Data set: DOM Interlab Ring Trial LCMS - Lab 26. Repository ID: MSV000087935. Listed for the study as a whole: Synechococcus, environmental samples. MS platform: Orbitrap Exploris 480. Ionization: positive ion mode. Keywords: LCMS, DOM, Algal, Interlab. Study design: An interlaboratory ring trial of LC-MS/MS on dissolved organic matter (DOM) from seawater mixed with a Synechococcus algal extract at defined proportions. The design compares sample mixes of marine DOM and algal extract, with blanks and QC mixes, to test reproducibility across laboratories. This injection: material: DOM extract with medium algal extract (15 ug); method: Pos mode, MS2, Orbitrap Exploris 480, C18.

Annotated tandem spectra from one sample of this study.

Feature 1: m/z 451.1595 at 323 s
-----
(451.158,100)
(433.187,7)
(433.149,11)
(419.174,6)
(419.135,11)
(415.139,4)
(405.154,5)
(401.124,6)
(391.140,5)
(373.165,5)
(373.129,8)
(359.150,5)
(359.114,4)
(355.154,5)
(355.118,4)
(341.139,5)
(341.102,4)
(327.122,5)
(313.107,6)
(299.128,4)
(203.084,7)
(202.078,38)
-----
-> Composition C22H27O10+; not identified further.
Annotated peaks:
- 451.158 C22H27O10+ precursor
- 433.149 C22H25O9+ (H2O lost)
- 415.139 C22H23O8+ (2 H2O lost)
- 405.154 C21H25O8+ (CH2O2 lost)
- 401.124 C21H21O8+ (CH6O2 lost)
- 373.165 C21H25O6+ (CH2O4 lost)
- 373.129 C20H21O7+ (C2H6O3 lost)
- 359.150 C20H23O6+ (C2H4O4 lost)
- 355.154 C21H23O5+ (CH4O5 lost)
- 355.118 C20H19O6+ (C2H8O4 lost)
- 341.139 C20H21O5+
- 341.102 C19H17O6+
- 327.122 C19H19O5+
- 313.107 C18H17O5+
- 299.128 C18H19O4+

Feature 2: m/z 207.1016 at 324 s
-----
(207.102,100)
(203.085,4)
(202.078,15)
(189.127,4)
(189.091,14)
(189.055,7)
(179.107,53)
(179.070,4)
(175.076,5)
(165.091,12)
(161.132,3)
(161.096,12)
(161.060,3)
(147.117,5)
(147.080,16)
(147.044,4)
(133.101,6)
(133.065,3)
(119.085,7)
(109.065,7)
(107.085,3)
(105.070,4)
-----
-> Composition C12H15O3+; not identified further.
Annotated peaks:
- 207.102 C12H15O3+ precursor
- 189.091 C12H13O2+ (H2O lost)
- 179.107 C11H15O2+ (CO lost)
- 179.070 C10H11O3+ (C2H4 lost)
- 175.076 C11H11O2+ (CH4O lost)
- 165.091 C10H13O2+ (C2H2O lost)
- 161.096 C11H13O+ (CH2O2 lost)
- 161.060 C10H9O2+ (C2H6O lost)
- 147.080 C10H11O+ (C2H4O2 lost)
- 147.044 C9H7O2+ (C3H8O lost)
- 133.101 C10H13+ (C2H2O3 lost)
- 133.065 C9H9O+ (C3H6O2 lost)
- 119.085 C9H11+ (C3H4O3 lost)
- 109.065 C7H9O+ (C5H6O2 lost)
- 107.085 C8H11+
- 105.070 C8H9+

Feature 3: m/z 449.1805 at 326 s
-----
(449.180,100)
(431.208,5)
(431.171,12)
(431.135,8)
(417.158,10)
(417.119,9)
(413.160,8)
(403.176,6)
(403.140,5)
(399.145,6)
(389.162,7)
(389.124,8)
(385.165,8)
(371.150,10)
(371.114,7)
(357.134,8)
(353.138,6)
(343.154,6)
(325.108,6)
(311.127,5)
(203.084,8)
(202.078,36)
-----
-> Composition C23H29O9+; not identified further.
Annotated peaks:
- 449.180 C23H29O9+ precursor
- 431.171 C23H27O8+ (H2O lost)
- 413.160 C23H25O7+ (2 H2O lost)
- 389.124 C20H21O8+ (C3H8O lost)
- 385.165 C22H25O6+ (CH2O2 + H2O lost)
- 371.150 C21H23O6+ (C2H6O3 lost)
- 357.134 C20H21O6+ (C3H8O3 lost)
- 353.138 C21H21O5+ (C2H8O4 lost)
- 343.154 C20H23O5+
- 311.127 C19H19O4+

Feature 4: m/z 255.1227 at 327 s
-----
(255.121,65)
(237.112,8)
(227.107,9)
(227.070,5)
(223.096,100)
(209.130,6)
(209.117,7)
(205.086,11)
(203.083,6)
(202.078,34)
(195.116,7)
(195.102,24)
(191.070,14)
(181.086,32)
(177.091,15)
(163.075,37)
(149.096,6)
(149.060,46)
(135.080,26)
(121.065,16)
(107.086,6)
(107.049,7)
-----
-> Unknown.

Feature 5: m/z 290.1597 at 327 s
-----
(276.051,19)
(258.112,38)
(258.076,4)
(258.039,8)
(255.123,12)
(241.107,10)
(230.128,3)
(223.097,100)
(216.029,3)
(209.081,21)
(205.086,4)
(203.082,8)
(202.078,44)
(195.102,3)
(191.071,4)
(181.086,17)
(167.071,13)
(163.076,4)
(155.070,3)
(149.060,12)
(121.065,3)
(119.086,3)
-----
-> Ion C13H24NO6+, likely [M+NH4]+ of C13H20O6; structure open.
Annotated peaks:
- 255.123 C13H19O5+ (H2O + NH3 lost)
- 241.107 C12H17O5+ (CH7NO lost)
- 223.097 C12H15O4+ (CH9NO2 lost)
- 209.081 C11H13O4+ (C2H11NO2 lost)
- 205.086 C12H13O3+ (CH11NO3 lost)
- 181.086 C10H13O3+
- 163.076 C10H11O2+
- 149.060 C9H9O2+

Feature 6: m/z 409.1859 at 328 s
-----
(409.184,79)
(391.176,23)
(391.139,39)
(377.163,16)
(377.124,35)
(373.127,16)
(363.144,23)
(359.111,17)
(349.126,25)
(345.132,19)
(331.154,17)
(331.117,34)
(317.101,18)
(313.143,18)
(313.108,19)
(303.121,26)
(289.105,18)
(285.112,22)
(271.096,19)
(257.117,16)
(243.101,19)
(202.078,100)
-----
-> Ion C21H29O8+, likely [M+H]+ of C21H28O8; structure open.
Annotated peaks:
- 409.184 C21H29O8+ precursor
- 391.176 C21H27O7+ (H2O lost)
- 363.144 C19H23O7+ (C2H6O lost)
- 331.154 C19H23O5+ (C2H6O3 lost)
- 331.117 C18H19O6+ (C3H10O2 lost)
- 313.143 C19H21O4+ (C2H8O4 lost)
- 313.108 C18H17O5+ (C3H12O3 lost)
- 257.117 C16H17O3+
- 243.101 C15H15O3+

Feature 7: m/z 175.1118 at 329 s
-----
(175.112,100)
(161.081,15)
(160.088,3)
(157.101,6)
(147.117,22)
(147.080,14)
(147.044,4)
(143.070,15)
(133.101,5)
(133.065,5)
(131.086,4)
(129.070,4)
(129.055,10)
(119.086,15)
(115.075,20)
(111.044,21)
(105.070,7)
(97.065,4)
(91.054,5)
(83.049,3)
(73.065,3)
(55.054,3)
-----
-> Composition C12H15O+; not identified further.
Annotated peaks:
- 175.112 C12H15O+ precursor
- 160.088 C11H12O+•
- 157.101 C12H13+ (H2O lost)
- 147.117 C11H15+ (CO lost)
- 147.080 C10H11O+ (C2H4 lost)
- 133.101 C10H13+ (C2H2O lost)
- 133.065 C9H9O+ (C3H6 lost)
- 131.086 C10H11+ (C2H4O lost)
- 129.070 C10H9+ (C2H6O lost)
- 119.086 C9H11+ (C3H4O lost)
- 105.070 C8H9+ (C4H6O lost)
- 97.065 C6H9O+ (C6H6 lost)
- 91.054 C7H7+ (C5H8O lost)
- 83.049 C5H7O+ (C7H8 lost)
- 73.065 C4H9O+
- 55.054 C4H7+

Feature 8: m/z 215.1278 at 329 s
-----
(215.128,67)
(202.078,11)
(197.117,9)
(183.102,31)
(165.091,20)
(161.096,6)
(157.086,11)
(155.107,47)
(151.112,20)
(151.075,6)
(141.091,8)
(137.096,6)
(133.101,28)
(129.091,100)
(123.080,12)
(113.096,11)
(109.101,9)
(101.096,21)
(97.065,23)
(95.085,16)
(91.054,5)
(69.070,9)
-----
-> Composition C11H19O4+; not identified further.
Annotated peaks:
- 215.128 C11H19O4+ precursor
- 197.117 C11H17O3+ (H2O lost)
- 183.102 C10H15O3+ (CH4O lost)
- 165.091 C10H13O2+ (CH6O2 lost)
- 161.096 C11H13O+ (3 H2O lost)
- 157.086 C8H13O3+ (C3H6O lost)
- 155.107 C9H15O2+ (C2H4O2 lost)
- 151.112 C10H15O+ (CH2O2 + H2O lost)
- 151.075 C9H11O2+ (C2H8O2 lost)
- 141.091 C8H13O2+ (C3H6O2 lost)
- 137.096 C9H13O+ (C2H6O3 lost)
- 133.101 C10H13+ (CH6O4 lost)
- 129.091 C7H13O2+ (C4H6O2 lost)
- 123.080 C8H11O+ (C3H8O3 lost)
- 113.096 C7H13O+
- 109.101 C8H13+
- 101.096 C6H13O+
- 97.065 C6H9O+
- 95.085 C7H11+
- 91.054 C7H7+
- 69.070 C5H9+

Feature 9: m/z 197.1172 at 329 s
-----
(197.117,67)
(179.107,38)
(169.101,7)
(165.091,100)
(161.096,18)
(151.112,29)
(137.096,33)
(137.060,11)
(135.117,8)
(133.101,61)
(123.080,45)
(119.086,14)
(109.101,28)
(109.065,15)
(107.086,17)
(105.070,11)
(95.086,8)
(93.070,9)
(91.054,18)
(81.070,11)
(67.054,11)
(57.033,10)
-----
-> Composition C11H17O3+; not identified further.
Annotated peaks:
- 197.117 C11H17O3+ precursor
- 179.107 C11H15O2+ (H2O lost)
- 165.091 C10H13O2+ (CH4O lost)
- 161.096 C11H13O+ (2 H2O lost)
- 151.112 C10H15O+ (CH2O2 lost)
- 137.096 C9H13O+ (C2H4O2 lost)
- 137.060 C8H9O2+ (C3H8O lost)
- 135.117 C10H15+ (CH2O3 lost)
- 133.101 C10H13+ (CH2O2 + H2O lost)
- 123.080 C8H11O+ (C3H6O2 lost)
- 119.086 C9H11+ (C2H6O3 lost)
- 109.101 C8H13+ (C3H4O3 lost)
- 109.065 C7H9O+ (C4H8O2 lost)
- 107.086 C8H11+ (C3H6O3 lost)
- 105.070 C8H9+ (C3H8O3 lost)
- 95.086 C7H11+
- 93.070 C7H9+
- 91.054 C7H7+
- 81.070 C6H9+
- 67.054 C5H7+
- 57.033 C3H5O+

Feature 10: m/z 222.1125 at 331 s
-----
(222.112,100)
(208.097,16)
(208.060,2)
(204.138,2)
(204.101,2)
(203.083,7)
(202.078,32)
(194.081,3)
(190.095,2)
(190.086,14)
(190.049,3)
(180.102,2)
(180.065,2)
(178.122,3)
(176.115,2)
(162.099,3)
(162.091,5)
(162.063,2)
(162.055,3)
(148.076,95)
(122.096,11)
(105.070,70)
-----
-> Ion C12H16NO3+, likely [M+H]+ of C12H15NO3; structure open.
Annotated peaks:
- 222.112 C12H16NO3+ precursor
- 208.097 C11H14NO3+ (CH2 lost)
- 190.086 C11H12NO2+ (CH4O lost)
- 162.091 C10H12NO+ (C2H4O2 lost)
- 148.076 C9H10NO+ (C3H6O2 lost)
- 122.096 C8H12N+
- 105.070 C8H9+
Possible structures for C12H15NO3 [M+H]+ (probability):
- methyl 3-oxo-3-(2-phenylethylamino)propanoate, COC(=O)CC(=O)NCCc1ccccc1: 0.18
- O=C(O)CCC(=O)NCCc1ccccc1: 0.04
- something else: 0.78

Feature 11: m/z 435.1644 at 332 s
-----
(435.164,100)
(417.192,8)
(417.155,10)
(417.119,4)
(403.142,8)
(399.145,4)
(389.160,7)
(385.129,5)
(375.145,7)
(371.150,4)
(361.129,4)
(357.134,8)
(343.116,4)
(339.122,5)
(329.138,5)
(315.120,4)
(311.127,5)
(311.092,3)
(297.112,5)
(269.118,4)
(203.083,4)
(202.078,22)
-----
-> Composition C22H27O9+; not identified further.
Annotated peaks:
- 435.164 C22H27O9+ precursor
- 417.155 C22H25O8+ (H2O lost)
- 399.145 C22H23O7+ (2 H2O lost)
- 389.160 C21H25O7+ (CH2O2 lost)
- 385.129 C21H21O7+ (CH6O2 lost)
- 371.150 C21H23O6+ (CH2O2 + H2O lost)
- 361.129 C19H21O7+ (C3H6O2 lost)
- 357.134 C20H21O6+ (C2H6O3 lost)
- 339.122 C20H19O5+ (C2H8O4 lost)
- 329.138 C19H21O5+
- 311.127 C19H19O4+
- 297.112 C18H17O4+
- 269.118 C17H17O3+

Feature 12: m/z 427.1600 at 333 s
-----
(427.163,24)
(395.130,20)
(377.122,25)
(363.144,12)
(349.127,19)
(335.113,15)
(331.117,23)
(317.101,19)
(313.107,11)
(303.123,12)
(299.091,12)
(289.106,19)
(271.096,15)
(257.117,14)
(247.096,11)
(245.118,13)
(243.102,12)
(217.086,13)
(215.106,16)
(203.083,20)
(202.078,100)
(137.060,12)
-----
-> Composition C20H27O10+; not identified further.
Annotated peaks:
- 427.163 C20H27O10+ precursor
- 377.122 C19H21O8+ (CH6O2 lost)
- 363.144 C19H23O7+ (CH2O2 + H2O lost)
- 335.113 C17H19O7+ (C3H8O3 lost)
- 331.117 C18H19O6+ (C2H8O4 lost)
- 317.101 C17H17O6+
- 313.107 C18H17O5+
- 303.123 C17H19O5+
- 299.091 C17H15O5+
- 257.117 C16H17O3+
- 247.096 C14H15O4+
- 245.118 C15H17O3+
- 243.102 C15H15O3+
- 217.086 C13H13O3+
- 215.106 C14H15O2+
- 137.060 C8H9O2+

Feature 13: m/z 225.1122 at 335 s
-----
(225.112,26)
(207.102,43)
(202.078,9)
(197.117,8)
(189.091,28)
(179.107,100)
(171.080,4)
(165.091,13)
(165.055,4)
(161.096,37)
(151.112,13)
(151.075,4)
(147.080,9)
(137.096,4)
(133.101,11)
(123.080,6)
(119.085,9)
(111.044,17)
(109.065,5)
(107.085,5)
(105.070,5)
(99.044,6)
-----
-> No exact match. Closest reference: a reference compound, CC(C(=O)O)=C1CCC2(C)CCC(O)C(C)C2C1=O ([M+H]+ 267.1591), shifted by -42.0470 (-C3H6). Ion C12H17O4+, neutral C12H16O4. The scaffold is a hypothesis.
Annotated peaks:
- 225.112 C12H17O4+ precursor
- 207.102 C12H15O3+ (H2O lost)
- 189.091 C12H13O2+ (2 H2O lost)
- 179.107 C11H15O2+ (CH2O2 lost)
- 165.091 C10H13O2+ (C2H4O2 lost)
- 161.096 C11H13O+ (CH2O2 + H2O lost)
- 151.112 C10H15O+ (C2H2O3 lost)
- 147.080 C10H11O+ (C2H6O3 lost)
- 137.096 C9H13O+ (C3H4O3 lost)
- 133.101 C10H13+ (C2H4O4 lost)
- 123.080 C8H11O+
- 119.085 C9H11+
- 109.065 C7H9O+
- 107.085 C8H11+
- 105.070 C8H9+

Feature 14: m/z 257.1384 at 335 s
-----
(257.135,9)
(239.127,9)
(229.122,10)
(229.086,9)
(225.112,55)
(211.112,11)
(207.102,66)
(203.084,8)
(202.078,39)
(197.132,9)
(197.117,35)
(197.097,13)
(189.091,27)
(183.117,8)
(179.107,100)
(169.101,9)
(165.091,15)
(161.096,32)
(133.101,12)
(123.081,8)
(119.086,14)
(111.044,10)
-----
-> Ion C13H21O5+, likely [M+H]+ of C13H20O5; structure open.
Annotated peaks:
- 257.135 C13H21O5+ precursor
- 239.127 C13H19O4+ (H2O lost)
- 225.112 C12H17O4+ (CH4O lost)
- 207.102 C12H15O3+ (CH6O2 lost)
- 197.117 C11H17O3+ (C2H4O2 lost)
- 189.091 C12H13O2+ (CH8O3 lost)
- 179.107 C11H15O2+ (C2H6O3 lost)
- 165.091 C10H13O2+ (C3H8O3 lost)
- 161.096 C11H13O+ (C2H8O4 lost)
- 133.101 C10H13+
- 123.081 C8H11O+
- 119.086 C9H11+
- 111.044 C6H7O2+

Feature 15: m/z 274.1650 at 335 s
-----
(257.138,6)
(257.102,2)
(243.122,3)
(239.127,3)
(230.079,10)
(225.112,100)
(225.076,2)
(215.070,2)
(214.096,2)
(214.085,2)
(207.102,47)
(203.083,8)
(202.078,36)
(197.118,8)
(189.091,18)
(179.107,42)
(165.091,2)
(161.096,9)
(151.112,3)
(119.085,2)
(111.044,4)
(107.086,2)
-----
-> Ion C13H24NO5+, likely [M+NH4]+ of C13H20O5; structure open.
Annotated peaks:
- 257.138 C13H21O5+ (NH3 lost)
- 225.112 C12H17O4+ (CH7NO lost)
- 207.102 C12H15O3+ (CH9NO2 lost)
- 197.118 C11H17O3+ (C2H7NO2 lost)
- 189.091 C12H13O2+ (CH11NO3 lost)
- 179.107 C11H15O2+ (C2H9NO3 lost)
- 161.096 C11H13O+
- 111.044 C6H7O2+
Possible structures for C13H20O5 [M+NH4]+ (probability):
- methyl 7-(3-hydroxy-2,5-dioxocyclopentyl)heptanoate, COC(=O)CCCCCCC1C(=O)CC(O)C1=O: 0.21
- methyl 8-oxo-8-(5-oxooxolan-2-yl)octanoate, COC(=O)CCCCCCC(=O)C1CCC(=O)O1: 0.05
- COC(=O)CCC(=O)CCCCC1CCC(=O)O1 (in silico): 0.03
- something else: 0.71

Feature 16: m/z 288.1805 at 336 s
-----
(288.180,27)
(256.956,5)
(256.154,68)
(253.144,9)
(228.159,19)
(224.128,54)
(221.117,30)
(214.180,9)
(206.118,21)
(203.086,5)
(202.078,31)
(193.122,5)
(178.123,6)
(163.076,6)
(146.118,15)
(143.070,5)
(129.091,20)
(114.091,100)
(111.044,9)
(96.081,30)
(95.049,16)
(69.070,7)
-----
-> Ion C14H26NO5+, likely [M+H]+ of C14H25NO5; structure open.
Annotated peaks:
- 288.180 C14H26NO5+ precursor
- 256.154 C13H22NO4+ (CH4O lost)
- 253.144 C14H21O4+ (H2O + NH3 lost)
- 228.159 C12H22NO3+ (C2H4O2 lost)
- 224.128 C12H18NO3+ (C2H8O2 lost)
- 221.117 C13H17O3+ (CH9NO2 lost)
- 214.180 C12H24NO2+ (C2H2O3 lost)
- 206.118 C12H16NO2+ (C2H10O3 lost)
- 193.122 C12H17O2+ (C2H9NO3 lost)
- 178.123 C11H16NO+
- 146.118 C7H16NO2+
- 143.070 C7H11O3+
- 129.091 C7H13O2+
- 114.091 C6H12NO+
- 111.044 C6H7O2+
- 96.081 C6H10N+
- 95.049 C6H7O+
- 69.070 C5H9+
Possible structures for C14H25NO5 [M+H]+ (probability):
- COC(=O)CCCCCNC(=O)CCCCCC(=O)O (in silico): 0.10
- COC(=O)CCCCCNC(=O)CCCCC(=O)OC (in silico): 0.05
- something else: 0.85

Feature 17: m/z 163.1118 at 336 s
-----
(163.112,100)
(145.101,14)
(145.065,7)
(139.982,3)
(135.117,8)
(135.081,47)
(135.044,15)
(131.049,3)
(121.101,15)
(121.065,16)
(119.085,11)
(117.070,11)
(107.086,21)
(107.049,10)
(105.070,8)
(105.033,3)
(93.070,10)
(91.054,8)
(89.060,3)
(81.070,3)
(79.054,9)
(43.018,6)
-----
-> Composition C11H15O+; not identified further.
Annotated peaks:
- 163.112 C11H15O+ precursor
- 145.101 C11H13+ (H2O lost)
- 135.117 C10H15+ (CO lost)
- 135.081 C9H11O+ (C2H4 lost)
- 121.101 C9H13+ (C2H2O lost)
- 121.065 C8H9O+ (C3H6 lost)
- 119.085 C9H11+ (C2H4O lost)
- 117.070 C9H9+ (C2H6O lost)
- 107.086 C8H11+ (C3H4O lost)
- 107.049 C7H7O+ (C4H8 lost)
- 105.070 C8H9+ (C3H6O lost)
- 105.033 C7H5O+ (C4H10 lost)
- 93.070 C7H9+ (C4H6O lost)
- 91.054 C7H7+ (C4H8O lost)
- 81.070 C6H9+ (C5H6O lost)
- 79.054 C6H7+ (C5H8O lost)
- 43.018 C2H3O+

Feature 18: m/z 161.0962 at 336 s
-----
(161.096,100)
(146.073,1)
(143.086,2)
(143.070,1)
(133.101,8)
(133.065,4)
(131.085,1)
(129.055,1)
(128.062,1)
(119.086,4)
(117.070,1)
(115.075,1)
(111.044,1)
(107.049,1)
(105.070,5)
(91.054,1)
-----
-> Composition C11H13O+; not identified further.
Annotated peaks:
- 161.096 C11H13O+ precursor
- 146.073 C10H10O+•
- 143.086 C11H11+ (H2O lost)
- 133.101 C10H13+ (CO lost)
- 133.065 C9H9O+ (C2H4 lost)
- 131.085 C10H11+ (CH2O lost)
- 119.086 C9H11+ (C2H2O lost)
- 117.070 C9H9+ (C2H4O lost)
- 107.049 C7H7O+ (C4H6 lost)
- 105.070 C8H9+ (C3H4O lost)
- 91.054 C7H7+ (C4H6O lost)

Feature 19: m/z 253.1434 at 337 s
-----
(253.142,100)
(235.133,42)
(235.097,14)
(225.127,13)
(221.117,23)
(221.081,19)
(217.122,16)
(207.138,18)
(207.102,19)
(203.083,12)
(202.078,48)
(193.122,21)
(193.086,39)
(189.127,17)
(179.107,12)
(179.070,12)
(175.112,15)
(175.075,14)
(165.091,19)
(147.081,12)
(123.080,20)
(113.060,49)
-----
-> Composition C14H21O4+; not identified further.
Annotated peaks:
- 253.142 C14H21O4+ precursor
- 235.133 C14H19O3+ (H2O lost)
- 221.117 C13H17O3+ (CH4O lost)
- 217.122 C14H17O2+ (2 H2O lost)
- 207.138 C13H19O2+ (CH2O2 lost)
- 207.102 C12H15O3+ (C2H6O lost)
- 193.122 C12H17O2+ (C2H4O2 lost)
- 193.086 C11H13O3+ (C3H8O lost)
- 189.127 C13H17O+ (CH2O2 + H2O lost)
- 179.107 C11H15O2+ (C3H6O2 lost)
- 179.070 C10H11O3+ (C4H10O lost)
- 175.112 C12H15O+ (C2H6O3 lost)
- 175.075 C11H11O2+ (C3H10O2 lost)
- 165.091 C10H13O2+ (C4H8O2 lost)
- 147.081 C10H11O+
- 123.080 C8H11O+
- 113.060 C6H9O2+

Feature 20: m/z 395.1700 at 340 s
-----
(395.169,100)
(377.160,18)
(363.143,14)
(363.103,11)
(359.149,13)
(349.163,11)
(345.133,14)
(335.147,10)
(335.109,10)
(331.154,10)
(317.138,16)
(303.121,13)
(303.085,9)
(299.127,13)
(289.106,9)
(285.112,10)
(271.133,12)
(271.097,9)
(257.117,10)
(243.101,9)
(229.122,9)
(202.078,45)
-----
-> Ion C20H27O8+, likely [M+H]+ of C20H26O8; structure open.
Annotated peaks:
- 395.169 C20H27O8+ precursor
- 377.160 C20H25O7+ (H2O lost)
- 363.143 C19H23O7+ (CH4O lost)
- 359.149 C20H23O6+ (2 H2O lost)
- 345.133 C19H21O6+ (CH6O2 lost)
- 331.154 C19H23O5+ (CH2O2 + H2O lost)
- 317.138 C18H21O5+ (C2H6O3 lost)
- 299.127 C18H19O4+ (C2H8O4 lost)
- 289.106 C16H17O5+
- 285.112 C17H17O4+
- 271.133 C17H19O3+
- 257.117 C16H17O3+
- 243.101 C15H15O3+
- 229.122 C15H17O2+

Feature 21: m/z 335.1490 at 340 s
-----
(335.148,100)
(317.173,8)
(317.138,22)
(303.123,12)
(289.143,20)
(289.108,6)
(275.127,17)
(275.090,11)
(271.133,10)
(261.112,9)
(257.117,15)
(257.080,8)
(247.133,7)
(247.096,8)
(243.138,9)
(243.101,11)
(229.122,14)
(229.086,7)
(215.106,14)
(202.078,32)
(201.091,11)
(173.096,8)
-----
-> Composition C18H23O6+; not identified further.
Annotated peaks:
- 335.148 C18H23O6+ precursor
- 317.138 C18H21O5+ (H2O lost)
- 303.123 C17H19O5+ (CH4O lost)
- 289.143 C17H21O4+ (CH2O2 lost)
- 289.108 C16H17O5+ (C2H6O lost)
- 275.127 C16H19O4+ (C2H4O2 lost)
- 275.090 C15H15O5+ (C3H8O lost)
- 271.133 C17H19O3+ (CH2O2 + H2O lost)
- 261.112 C15H17O4+ (C3H6O2 lost)
- 257.117 C16H17O3+ (C2H6O3 lost)
- 257.080 C15H13O4+ (C3H10O2 lost)
- 247.133 C15H19O3+ (C3H4O3 lost)
- 247.096 C14H15O4+ (C4H8O2 lost)
- 243.138 C16H19O2+ (C2H4O4 lost)
- 243.101 C15H15O3+ (C3H8O3 lost)
- 229.122 C15H17O2+
- 229.086 C14H13O3+
- 215.106 C14H15O2+
- 201.091 C13H13O2+
- 173.096 C12H13O+

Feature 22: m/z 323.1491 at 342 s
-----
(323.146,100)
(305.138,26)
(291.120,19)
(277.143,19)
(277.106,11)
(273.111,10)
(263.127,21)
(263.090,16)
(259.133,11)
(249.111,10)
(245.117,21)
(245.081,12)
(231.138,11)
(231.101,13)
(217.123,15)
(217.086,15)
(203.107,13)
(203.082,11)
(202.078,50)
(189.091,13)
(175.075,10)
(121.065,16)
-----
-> No annotation.

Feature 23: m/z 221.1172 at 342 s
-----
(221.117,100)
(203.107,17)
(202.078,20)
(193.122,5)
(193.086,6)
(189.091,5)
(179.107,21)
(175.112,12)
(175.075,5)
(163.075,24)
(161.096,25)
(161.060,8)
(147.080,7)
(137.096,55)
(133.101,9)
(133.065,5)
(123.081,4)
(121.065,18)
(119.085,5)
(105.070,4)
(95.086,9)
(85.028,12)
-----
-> Composition C13H17O3+; not identified further.
Annotated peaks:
- 221.117 C13H17O3+ precursor
- 203.107 C13H15O2+ (H2O lost)
- 193.122 C12H17O2+ (CO lost)
- 193.086 C11H13O3+ (C2H4 lost)
- 189.091 C12H13O2+ (CH4O lost)
- 179.107 C11H15O2+ (C2H2O lost)
- 175.112 C12H15O+ (CH2O2 lost)
- 175.075 C11H11O2+ (C2H6O lost)
- 163.075 C10H11O2+ (C3H6O lost)
- 161.096 C11H13O+ (C2H4O2 lost)
- 161.060 C10H9O2+ (C3H8O lost)
- 147.080 C10H11O+ (C3H6O2 lost)
- 137.096 C9H13O+ (C4H4O2 lost)
- 133.101 C10H13+ (C3H4O3 lost)
- 133.065 C9H9O+ (C4H8O2 lost)
- 123.081 C8H11O+ (C5H6O2 lost)
- 121.065 C8H9O+
- 119.085 C9H11+
- 105.070 C8H9+
- 95.086 C7H11+
- 85.028 C4H5O2+

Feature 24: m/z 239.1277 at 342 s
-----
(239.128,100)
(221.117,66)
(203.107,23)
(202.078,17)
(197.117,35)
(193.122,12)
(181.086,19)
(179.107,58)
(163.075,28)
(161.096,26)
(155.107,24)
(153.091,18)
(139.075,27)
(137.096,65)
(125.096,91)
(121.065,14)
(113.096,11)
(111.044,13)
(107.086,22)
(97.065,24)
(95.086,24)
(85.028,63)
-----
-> Ion C13H19O4+, likely [M+H]+ of C13H18O4; structure open.
Annotated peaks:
- 239.128 C13H19O4+ precursor
- 221.117 C13H17O3+ (H2O lost)
- 203.107 C13H15O2+ (2 H2O lost)
- 197.117 C11H17O3+ (C2H2O lost)
- 193.122 C12H17O2+ (CH2O2 lost)
- 181.086 C10H13O3+ (C3H6O lost)
- 179.107 C11H15O2+ (C2H4O2 lost)
- 163.075 C10H11O2+ (C3H8O2 lost)
- 161.096 C11H13O+ (C2H6O3 lost)
- 155.107 C9H15O2+ (C4H4O2 lost)
- 153.091 C9H13O2+ (C4H6O2 lost)
- 139.075 C8H11O2+
- 137.096 C9H13O+
- 125.096 C8H13O+
- 121.065 C8H9O+
- 113.096 C7H13O+
- 111.044 C6H7O2+
- 107.086 C8H11+
- 97.065 C6H9O+
- 95.086 C7H11+
- 85.028 C4H5O2+

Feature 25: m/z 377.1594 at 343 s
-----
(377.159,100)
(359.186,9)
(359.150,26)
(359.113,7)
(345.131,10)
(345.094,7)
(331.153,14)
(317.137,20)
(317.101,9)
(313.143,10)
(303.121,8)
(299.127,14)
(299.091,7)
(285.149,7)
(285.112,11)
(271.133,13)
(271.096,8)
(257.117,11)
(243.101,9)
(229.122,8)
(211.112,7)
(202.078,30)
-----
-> Composition C20H25O7+; not identified further.
Annotated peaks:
- 377.159 C20H25O7+ precursor
- 359.150 C20H23O6+ (H2O lost)
- 331.153 C19H23O5+ (CH2O2 lost)
- 317.101 C17H17O6+ (C3H8O lost)
- 313.143 C19H21O4+ (CH2O2 + H2O lost)
- 299.127 C18H19O4+ (C2H6O3 lost)
- 299.091 C17H15O5+ (C3H10O2 lost)
- 285.149 C18H21O3+ (C2H4O4 lost)
- 285.112 C17H17O4+ (C3H8O3 lost)
- 271.133 C17H19O3+
- 271.096 C16H15O4+
- 257.117 C16H17O3+
- 243.101 C15H15O3+
- 229.122 C15H17O2+
- 211.112 C15H15O+
